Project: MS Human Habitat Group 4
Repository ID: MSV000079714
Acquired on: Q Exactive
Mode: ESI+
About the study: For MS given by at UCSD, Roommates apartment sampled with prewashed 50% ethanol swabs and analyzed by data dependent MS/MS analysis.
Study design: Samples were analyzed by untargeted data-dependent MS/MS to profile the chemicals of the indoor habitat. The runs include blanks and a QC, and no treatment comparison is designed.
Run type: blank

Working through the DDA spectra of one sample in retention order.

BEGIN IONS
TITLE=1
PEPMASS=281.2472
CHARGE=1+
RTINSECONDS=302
81.0704 79 C6H9+
83.0860 61 C6H11+
85.0661 15
85.1017 18 C6H13+
93.0703 26 C7H9+
95.0859 100 C7H11+
97.0651 19 C6H9O+
97.1015 63 C7H13+
99.0443 25 C5H7O2+
105.0713 18
107.0858 32 C8H11+
109.1014 71 C8H13+
111.1170 30 C8H15+
119.0856 26 C9H11+
121.1013 39 C9H13+
123.1183 35
133.1011 33 C10H13+
135.1167 35 C10H15+
137.1325 16 C10H17+
147.1166 26 C11H15+
149.1324 25 C11H17+
161.1323 23
163.1479 20 C12H19+
175.1480 15
245.2261 43 C18H29+ (loss of 2 H2O)
263.2047 20
263.2408 32
265.2201 20
END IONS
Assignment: Ion formula C18H33O2+; adduct and structure open. Class: Fatty Acyls.

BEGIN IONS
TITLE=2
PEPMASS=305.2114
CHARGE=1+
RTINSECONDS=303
81.0704 8 C6H9+
95.0858 9 C7H11+
107.0857 6 C8H11+
109.1014 9 C8H13+
119.0857 5 C9H11+
121.1013 6 C9H13+
123.1169 5 C9H15+
127.0752 7 C7H11O2+
133.1013 4 C10H13+
135.1168 6 C10H15+
137.0959 19 C9H13O+
147.1167 5 C11H15+
159.1166 4 C12H15+
171.0137 6
179.1064 4 C11H15O2+
189.1272 9 C13H17O+
217.1586 9 C15H21O+ (loss of C4H8O2)
231.1375 4 C15H19O2+ (loss of C4H10O)
241.1945 7 C18H25+ (loss of CH2O2 + H2O)
245.1897 10 C17H25O+ (loss of C2H4O2)
259.2096 11
259.2457 9
269.1892 8 C19H25O+ (loss of 2 H2O)
271.2047 4
287.2001 32 C19H27O2+ (loss of H2O)
288.2035 9
289.2154 23
305.2103 100 precursor
END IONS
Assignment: Ion formula C19H29O3+; adduct and structure open.

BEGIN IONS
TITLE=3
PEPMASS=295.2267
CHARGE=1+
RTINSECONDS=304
81.0704 17 C6H9+
83.0861 10 C6H11+
85.0289 9 C4H5O2+
93.0703 10 C7H9+
95.0859 21 C7H11+
107.0857 11 C8H11+
109.1014 17 C8H13+
119.0857 8 C9H11+
121.1013 14 C9H13+
123.0805 8 C8H11O+
123.1167 8 C9H15+
133.1011 14 C10H13+
135.1167 11 C10H15+
137.0959 7 C9H13O+
147.1166 10 C11H15+
149.1324 9 C11H17+
151.1109 8
193.1220 7 C12H17O2+
209.1164 8
221.1167 7
231.2101 7 C17H27+ (loss of CH2O2 + H2O)
249.2208 19 C17H29O+ (loss of CH2O2)
277.1801 14
277.2155 100 C18H29O2+ (loss of H2O)
278.2191 25
279.2303 13
283.0297 13
295.2253 32 precursor
END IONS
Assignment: Ion formula C18H31O3+; adduct and structure open.

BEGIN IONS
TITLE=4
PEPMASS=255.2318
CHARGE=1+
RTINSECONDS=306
79.0548 19 C6H7+
81.0704 80 C6H9+
83.0860 100 C6H11+
85.0653 18 C5H9O+
85.1017 44 C6H13+
93.0703 37 C7H9+
95.0859 94 C7H11+
97.0652 43 C6H9O+
97.1015 95 C7H13+
107.0858 48 C8H11+
109.1014 65 C8H13+
111.0807 33 C7H11O+
111.1171 30 C8H15+
121.1013 72 C9H13+
123.1169 43 C9H15+
125.0961 38 C8H13O+
135.1168 72 C10H15+
137.1323 26 C10H17+
139.1116 36 C9H15O+
140.0683 19
149.1324 59
153.1272 27 C10H17O+
163.1480 44
167.1429 20 C11H19O+ (loss of C5H12O)
177.1637 22 C13H21+ (loss of C3H10O2)
219.2104 82 C16H27+ (loss of 2 H2O)
220.2139 18
237.2209 44 C16H29O+ (loss of H2O)
END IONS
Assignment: Ion formula C16H31O2+; adduct and structure open.

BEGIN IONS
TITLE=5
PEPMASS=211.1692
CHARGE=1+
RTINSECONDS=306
81.0704 25 C6H9+
83.0860 27 C6H11+
85.0289 100 C4H5O2+
85.0653 9 C5H9O+
91.0547 35 C7H7+
95.0859 44 C7H11+
97.0651 10 C6H9O+
97.1015 27 C7H13+
99.0444 29 C5H7O2+
107.0857 10 C8H11+
109.1014 37 C8H13+
111.0807 8 C7H11O+
111.1170 9 C8H15+
113.0598 15 C6H9O2+ (loss of C7H14)
121.1013 15 C9H13+ (loss of C4H10O2)
123.1169 16 C9H15+ (loss of C4H8O2)
125.0963 8 C8H13O+ (loss of C5H10O)
127.0753 15 C7H11O2+ (loss of C6H12)
135.1167 11 C10H15+ (loss of C3H8O2)
137.0960 8 C9H13O+ (loss of C4H10O)
141.0908 8 C8H13O2+ (loss of C5H10)
151.1478 8 C11H19+ (loss of C2H4O2)
165.1635 18 C12H21+ (loss of CH2O2)
175.1479 10 C13H19+ (loss of 2 H2O)
177.1636 17
193.1586 26 C13H21O+ (loss of H2O)
195.1741 12
211.1689 99 precursor
END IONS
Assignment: Ion C13H23O2+, likely [M+H]+ of C13H22O2; structure open.

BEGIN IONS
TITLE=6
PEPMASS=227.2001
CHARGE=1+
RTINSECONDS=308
79.0548 8 C6H7+
81.0704 47 C6H9+
83.0860 23 C6H11+
85.0653 25 C5H9O+
85.1025 6
93.0703 14 C7H9+
95.0859 77 C7H11+
96.0902 6
97.0652 8 C6H9O+
97.1015 19 C7H13+
99.0808 12 C6H11O+
107.0857 18 C8H11+
109.1014 51 C8H13+
111.1170 6 C8H15+
113.0963 10 C7H13O+
119.0857 8 C9H11+
121.1012 22 C9H13+
123.1168 13 C9H15+
135.1167 25
137.1325 9 C10H17+ (loss of C4H10O2)
147.0802 6
149.1323 16 C11H17+ (loss of C3H10O2)
163.9404 6
175.1479 6 C13H19+ (loss of CH8O2)
191.1793 22 C14H23+ (loss of 2 H2O)
209.1899 11 C14H25O+ (loss of H2O)
214.1346 6
227.2002 100 precursor
END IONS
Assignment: Ion formula C14H27O2+; adduct and structure open.

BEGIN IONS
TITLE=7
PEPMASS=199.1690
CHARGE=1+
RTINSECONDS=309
81.0703 26 C6H9+
83.0860 94 C6H11+
88.0761 21
93.0702 13 C7H9+
95.0859 25 C7H11+
97.0651 11 C6H9O+
97.1015 100 C7H13+
98.1048 10
101.0600 25 C5H9O2+ (loss of C7H14)
102.0916 12
107.0857 33 C8H11+ (loss of C4H12O2)
109.1014 16 C8H13+ (loss of C4H10O2)
111.0806 19 C7H11O+ (loss of C5H12O)
111.1170 24 C8H15+ (loss of C4H8O2)
121.1012 23 C9H13+ (loss of C3H10O2)
123.1167 14 C9H15+ (loss of C3H8O2)
125.0960 20 C8H13O+ (loss of C4H10O)
128.9507 19
135.1167 11 C10H15+ (loss of C2H8O2)
139.1115 10 C9H15O+ (loss of C3H8O)
146.9610 15
153.1636 8 C11H21+ (loss of CH2O2)
158.9613 9
163.1478 72 C12H19+ (loss of 2 H2O)
164.1512 13
181.1584 60 C12H21O+ (loss of H2O)
182.1618 11
199.1667 18
END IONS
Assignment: Ion C12H23O2+, likely [M+H]+ of C12H22O2; structure open.

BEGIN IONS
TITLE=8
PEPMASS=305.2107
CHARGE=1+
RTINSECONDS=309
81.0704 7 C6H9+
83.0504 3
85.0652 4 C5H9O+
91.0545 3 C7H7+
95.0859 5 C7H11+
107.0858 3 C8H11+
109.1014 6 C8H13+
119.0855 3 C9H11+
121.1012 3 C9H13+
123.1184 3
127.0754 5 C7H11O2+
133.1011 3 C10H13+
135.1169 3 C10H15+
137.1322 4 C10H17+
145.1009 3 C11H13+
153.0544 8 C8H9O3+
171.0137 3
217.1585 8 C15H21O+ (loss of C4H8O2)
229.1582 3 C16H21O+ (loss of C3H8O2)
241.1948 4 C18H25+ (loss of CH2O2 + H2O)
245.1897 9 C17H25O+ (loss of C2H4O2)
247.1684 3 C16H23O2+ (loss of C3H6O)
259.2052 8 C18H27O+ (loss of CH2O2)
269.1895 8 C19H25O+ (loss of 2 H2O)
287.2001 22 C19H27O2+ (loss of H2O)
288.2035 6
289.2153 7
305.2106 100 precursor
END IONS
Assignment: Ion formula C19H29O3+; adduct and structure open.

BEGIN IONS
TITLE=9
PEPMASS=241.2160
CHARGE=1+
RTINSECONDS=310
81.0704 61 C6H9+
83.0860 52 C6H11+
85.0653 21 C5H9O+
85.1016 10 C6H13+
93.0703 17 C7H9+
95.0859 99 C7H11+
97.1015 44 C7H13+
99.0818 13
107.0858 22 C8H11+
109.1014 83 C8H13+
111.1170 16 C8H15+
113.0965 11 C7H13O+
121.1012 26 C9H13+
123.1169 51 C9H15+
135.1168 33
137.1326 15 C10H17+
149.1325 27
151.1480 13 C11H19+ (loss of C4H10O2)
163.1481 16 C12H19+ (loss of C3H10O2)
165.1636 14 C12H21+ (loss of C3H8O2)
197.1897 35 C13H25O+ (loss of C2H4O)
200.2005 33
205.1949 36 C15H25+ (loss of 2 H2O)
207.2106 10
223.2088 13
225.1848 12 C14H25O2+ (loss of CH4)
225.2211 11
241.2158 100 precursor
END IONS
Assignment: Ion C15H29O2+, likely [M+H]+ of C15H28O2; structure open.

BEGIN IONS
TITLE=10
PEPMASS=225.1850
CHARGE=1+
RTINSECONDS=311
81.0704 65 C6H9+
83.0860 53 C6H11+
85.0289 58 C4H5O2+
85.0653 24 C5H9O+
85.1016 15 C6H13+
93.0703 14 C7H9+
95.0859 100 C7H11+
97.0661 11
97.1015 45 C7H13+
99.0808 13 C6H11O+
105.0701 67 C8H9+
107.0857 17 C8H11+
109.1014 84 C8H13+
111.1170 16 C8H15+
113.0598 31 C6H9O2+
121.1013 22 C9H13+
123.1169 45 C9H15+
125.0961 11 C8H13O+
135.1169 22 C10H15+ (loss of C4H10O2)
137.1324 23 C10H17+ (loss of C4H8O2)
149.1323 18 C11H17+ (loss of C3H8O2)
161.9718 12
179.1792 27 C13H23+ (loss of CH2O2)
189.1634 11 C14H21+ (loss of 2 H2O)
191.1792 19
197.1898 22 C13H25O+ (loss of CO)
207.1740 38 C14H23O+ (loss of H2O)
225.1844 73 precursor
END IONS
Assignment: Ion formula C14H25O2+; adduct and structure open.

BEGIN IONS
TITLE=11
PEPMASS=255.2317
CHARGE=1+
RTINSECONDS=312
79.0547 16 C6H7+
81.0704 72 C6H9+
83.0860 100 C6H11+
85.1016 43 C6H13+
93.0703 40 C7H9+
95.0859 71 C7H11+
97.0651 39 C6H9O+
97.1015 85 C7H13+
107.0858 50 C8H11+
109.1014 52 C8H13+
111.0806 32 C7H11O+
111.1170 27 C8H15+
115.0754 14 C6H11O2+
121.1012 64 C9H13+
123.1169 34 C9H15+
125.0961 36 C8H13O+
135.1167 77 C10H15+
137.1323 18 C10H17+
139.1116 37 C9H15O+
149.1323 69
153.1272 29 C10H17O+
163.1479 47
167.1428 22 C11H19O+ (loss of C5H12O)
177.1636 17 C13H21+ (loss of C3H10O2)
181.1584 13 C12H21O+ (loss of C4H10O)
219.2104 91 C16H27+ (loss of 2 H2O)
220.2138 23
237.2209 49 C16H29O+ (loss of H2O)
END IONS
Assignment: Ion formula C16H31O2+; adduct and structure open.

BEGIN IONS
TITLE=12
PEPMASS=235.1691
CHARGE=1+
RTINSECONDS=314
79.0548 1
81.0704 3 C6H9+
83.0860 2 C6H11+
93.0703 1 C7H9+
95.0859 3 C7H11+
97.0650 1
97.1015 2 C7H13+
107.0857 1 C8H11+
109.1013 2 C8H13+
111.1172 1
119.0855 1
121.1012 2 C9H13+
123.0440 1 C7H7O2+
123.1169 1 C9H15+
133.1009 1
135.1166 3 C10H15+
137.1323 1 C10H17+ (loss of C5H6O2)
147.1166 1
149.1324 2 C11H17+ (loss of C4H6O2)
161.1323 1
163.1478 1 C12H19+ (loss of C3H4O2)
177.1636 1
179.1064 23 C11H15O2+ (loss of C4H8)
180.1097 4
191.1791 1
217.1946 2
219.2105 3
235.1689 100 precursor
END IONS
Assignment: Ion C15H23O2+, likely [M+H]+ of C15H22O2; structure open.
Candidates for C15H22O2 [M+H]+, with the chance of each: 3,5-Ditert-butyl-4-hydroxybenzaldehyde, CC(C)(C)c1cc(C=O)cc(C(C)(C)C)c1O (0.23); 3,5-Di-tert-butylsalicylaldehyde, CC(C)(C)c1cc(C=O)c(O)c(C(C)(C)C)c1 (0.09); none of these (0.68)

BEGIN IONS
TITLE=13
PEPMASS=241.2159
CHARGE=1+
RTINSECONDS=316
79.0547 4 C6H7+
81.0704 27 C6H9+
83.0860 16 C6H11+
85.0653 13 C5H9O+
85.1016 3 C6H13+
93.0702 9 C7H9+
95.0859 42 C7H11+
96.0892 3
97.1015 16 C7H13+
99.0807 6 C6H11O+
107.0857 11 C8H11+
109.1014 38 C8H13+
110.1047 4
111.1170 5 C8H15+
113.0962 6 C7H13O+
121.1012 12 C9H13+
123.1169 17 C9H15+
127.1117 4 C8H15O+
135.1167 14
137.1323 4 C10H17+
149.1323 14
151.1481 4 C11H19+ (loss of C4H10O2)
163.1479 6 C12H19+ (loss of C3H10O2)
165.1635 4 C12H21+ (loss of C3H8O2)
185.0960 4
205.1949 12 C15H25+ (loss of 2 H2O)
223.2052 3 C15H27O+ (loss of H2O)
241.2157 100 precursor
END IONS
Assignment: Ion formula C15H29O2+; adduct and structure open.

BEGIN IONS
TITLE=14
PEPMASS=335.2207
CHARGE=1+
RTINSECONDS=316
81.0704 11 C6H9+
89.0602 24
95.0860 16 C7H11+
107.0859 10 C8H11+
109.1015 15 C8H13+
121.1013 10 C9H13+
127.0753 8 C7H11O2+
133.0858 11
135.1170 7 C10H15+
145.1010 9 C11H13+
195.1222 8
201.1639 9 C15H21+
217.1621 12
229.1951 12 C17H25+
243.2106 12 C18H27+ (loss of C2H4O4)
261.1889 10
271.2054 20 C19H27O+ (loss of CH2O2 + H2O)
273.2254 10
289.2156 72 C19H29O2+ (loss of CH2O2)
290.2189 16
291.1980 11
293.2083 58
294.2119 29
301.2210 11
314.1421 7
317.2161 13
319.2319 16
335.2238 100 precursor
END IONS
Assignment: Ion formula C20H31O4+; adduct and structure open.

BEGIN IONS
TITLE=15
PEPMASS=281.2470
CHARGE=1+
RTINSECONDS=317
81.0704 70 C6H9+
83.0860 97 C6H11+
85.1017 21 C6H13+
93.0703 26 C7H9+
95.0859 85 C7H11+
97.0651 19 C6H9O+
97.1015 100 C7H13+
99.0443 17 C5H7O2+
105.0701 17 C8H9+
107.0858 29 C8H11+
109.1014 63 C8H13+
111.1170 51 C8H15+
119.0856 26 C9H11+
121.1013 39 C9H13+
123.1169 33 C9H15+
125.1325 16 C9H17+
133.1012 35 C10H13+
135.1167 36 C10H15+
137.1324 17 C10H17+
147.1167 30 C11H15+
149.1324 33 C11H17+
151.1117 16 C10H15O+
161.1323 25
163.1480 23 C12H19+
165.1272 16 C11H17O+
175.1480 20
245.2260 58 C18H29+ (loss of 2 H2O)
263.2366 53 C18H31O+ (loss of H2O)
END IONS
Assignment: Ion formula C18H33O2+; adduct and structure open.

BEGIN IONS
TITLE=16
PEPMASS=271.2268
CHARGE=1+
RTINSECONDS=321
81.0704 77 C6H9+
83.0860 44 C6H11+
93.0703 12 C7H9+
95.0859 100 C7H11+
97.1015 48 C7H13+
107.0857 15 C8H11+
109.1014 68 C8H13+
111.1170 33 C8H15+
119.0856 13
121.1012 24 C9H13+
123.1168 39 C9H15+
125.1324 11 C9H17+
133.1011 25 C10H13+
135.1167 23 C10H15+
137.1323 24 C10H17+
141.1272 10
147.1166 22 C11H15+
151.1116 12
151.1479 15 C11H19+
161.1322 20
207.2105 24
217.1947 67 C16H25+ (loss of 3 H2O)
218.1980 13
235.2052 50 C16H27O+ (loss of 2 H2O)
236.2086 11
253.2157 13 C16H29O2+ (loss of H2O)
255.1743 15
255.2315 20
END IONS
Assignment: Level 3: related to the [M+H]+ ion of 12-Hydroxy lauric acid, O=C(O)CCCCCCCCCCCO, with +C4H6 (+54.0470 Da). 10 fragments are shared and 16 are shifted. That gives C16H30O3 ([M+H]+). The formula is firmer than the structure.

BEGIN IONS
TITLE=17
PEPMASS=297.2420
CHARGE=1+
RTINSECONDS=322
81.0704 74 C6H9+
83.0860 34 C6H11+
93.0703 17 C7H9+
95.0505 14
95.0859 90 C7H11+
97.0662 15
97.1015 32 C7H13+
99.0808 13 C6H11O+
107.0857 23 C8H11+
109.1014 66 C8H13+
111.1171 15 C8H15+
119.0857 12 C9H11+
121.1012 28 C9H13+
123.1168 39 C9H15+
133.1012 17 C10H13+
135.1167 22 C10H15+
137.1324 18 C10H17+
147.1166 21 C11H15+
149.0231 18
149.1323 15 C11H17+
161.1323 14 C12H17+
243.2103 15 C18H27+ (loss of 3 H2O)
261.2207 18 C18H29O+ (loss of 2 H2O)
279.2314 100 C18H31O2+ (loss of H2O)
280.2351 26
282.2787 34
283.0347 28
297.2419 24 precursor
END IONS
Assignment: Ion formula C18H33O3+; adduct and structure open.

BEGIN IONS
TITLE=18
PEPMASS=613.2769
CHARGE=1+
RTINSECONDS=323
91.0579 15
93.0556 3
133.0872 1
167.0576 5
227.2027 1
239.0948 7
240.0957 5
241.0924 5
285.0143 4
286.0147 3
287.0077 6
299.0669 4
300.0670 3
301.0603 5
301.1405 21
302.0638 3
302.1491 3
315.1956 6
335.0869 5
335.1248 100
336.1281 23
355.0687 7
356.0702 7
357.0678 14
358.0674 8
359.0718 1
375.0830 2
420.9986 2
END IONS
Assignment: Not annotated.

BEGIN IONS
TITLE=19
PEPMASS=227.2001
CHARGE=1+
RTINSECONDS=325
81.0704 30 C6H9+
83.0860 94 C6H11+
85.1016 28 C6H13+
88.0761 47
93.0703 17 C7H9+
95.0859 49 C7H11+
97.0651 14 C6H9O+
97.1015 100 C7H13+
102.0917 27
107.0857 19 C8H11+
109.1014 32 C8H13+
111.0807 12 C7H11O+
111.1170 62 C8H15+
121.1013 32 C9H13+
123.1168 15 C9H15+
125.0962 21 C8H13O+
125.1325 23 C9H17+
135.1167 38
139.1116 21 C9H15O+ (loss of C5H12O)
149.1323 15 C11H17+ (loss of C3H10O2)
152.0065 19
153.1271 17 C10H17O+ (loss of C4H10O)
181.1948 11 C13H25+ (loss of CH2O2)
191.1792 53 C14H23+ (loss of 2 H2O)
192.1825 11
209.1897 58 C14H25O+ (loss of H2O)
217.9899 14
227.2035 43 precursor
END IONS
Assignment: Ion C14H27O2+, likely [M+H]+ of C14H26O2; structure open.
Candidates, with the chance of each: delta-Tetradecalactone, CCCCCCCCCC1CCCC(=O)O1 as [M+H]+ (0.22); gamma-Tetradecalactone, CCCCCCCCCCC1CCC(=O)O1 as [M+H]+ (0.07); hydroxytetradecanoate, CCCCCCCCCCCC(O)CC(=O)O as [M+H-H2O]+ (0.06); none of these (0.65)

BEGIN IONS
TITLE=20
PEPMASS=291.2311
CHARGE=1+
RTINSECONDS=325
81.0704 14 C6H9+
85.0653 52 C5H9O+
85.1017 8 C6H13+
95.0859 16 C7H11+
107.0705 8
107.0858 12 C8H11+
109.1014 21 C8H13+
119.0857 12 C9H11+
121.1013 12 C9H13+
123.0242 7
123.1169 11 C9H15+
133.1011 9 C10H13+
135.1168 15 C10H15+
145.1011 9 C11H13+
147.1166 15 C11H15+
149.1323 20 C11H17+
171.1166 9
173.1324 10 C13H17+
175.1480 9 C13H19+
199.1479 22
215.1791 9 C16H23+ (loss of C3H8O2)
229.1946 8 C17H25+ (loss of C2H6O2)
231.2102 16 C17H27+ (loss of C2H4O2)
255.2103 53 C19H27+ (loss of 2 H2O)
256.2137 14
273.2208 53 C19H29O+ (loss of H2O)
274.2240 14
291.2309 100 precursor
END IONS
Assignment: Ion formula C19H31O2+; adduct and structure open.

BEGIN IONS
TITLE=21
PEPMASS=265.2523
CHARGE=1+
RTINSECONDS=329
79.0555 5
81.0704 37 C6H9+
83.0860 39 C6H11+
85.0653 5 C5H9O+
85.1016 6 C6H13+
93.0703 13 C7H9+
95.0859 50 C7H11+
97.0653 7 C6H9O+
97.1015 38 C7H13+
98.9845 5
107.0858 14 C8H11+
109.1014 34 C8H13+
111.0806 6 C7H11O+
111.1170 16 C8H15+
121.1013 29 C9H13+
123.1169 16 C9H15+
135.1167 30 C10H15+
137.1324 8 C10H17+
149.1324 20 C11H17+
151.1479 7 C11H19+
163.1479 14 C12H19+
165.1637 6 C12H21+
177.1637 8 C13H21+ (loss of C5H12O)
191.1820 5
225.1271 20
247.2417 48 C18H31+ (loss of H2O)
248.2453 12
265.2521 100 precursor
END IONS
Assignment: Ion formula C18H33O+; adduct and structure open.

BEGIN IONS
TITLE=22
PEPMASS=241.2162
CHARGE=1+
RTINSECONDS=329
81.0704 34 C6H9+
83.0860 100 C6H11+
85.0662 11
85.1017 37 C6H13+
93.0703 17 C7H9+
95.0859 43 C7H11+
97.0652 12 C6H9O+
97.1015 96 C7H13+
107.0858 20 C8H11+
109.1014 40 C8H13+
111.0807 15 C7H11O+
111.1170 62 C8H15+
121.1013 26 C9H13+
123.1169 20 C9H15+
125.0962 18 C8H13O+
125.1325 28 C9H17+
135.1168 31
139.1135 19
149.1324 29
153.1273 19 C10H17O+ (loss of C5H12O)
157.1011 18
163.1501 13
185.1325 19
205.1949 50 C15H25+ (loss of 2 H2O)
206.1983 12
223.2054 48 C15H27O+ (loss of H2O)
225.1640 14
241.2193 39 precursor
END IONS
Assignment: Ion C15H29O2+, likely [M+H]+ of C15H28O2; structure open.
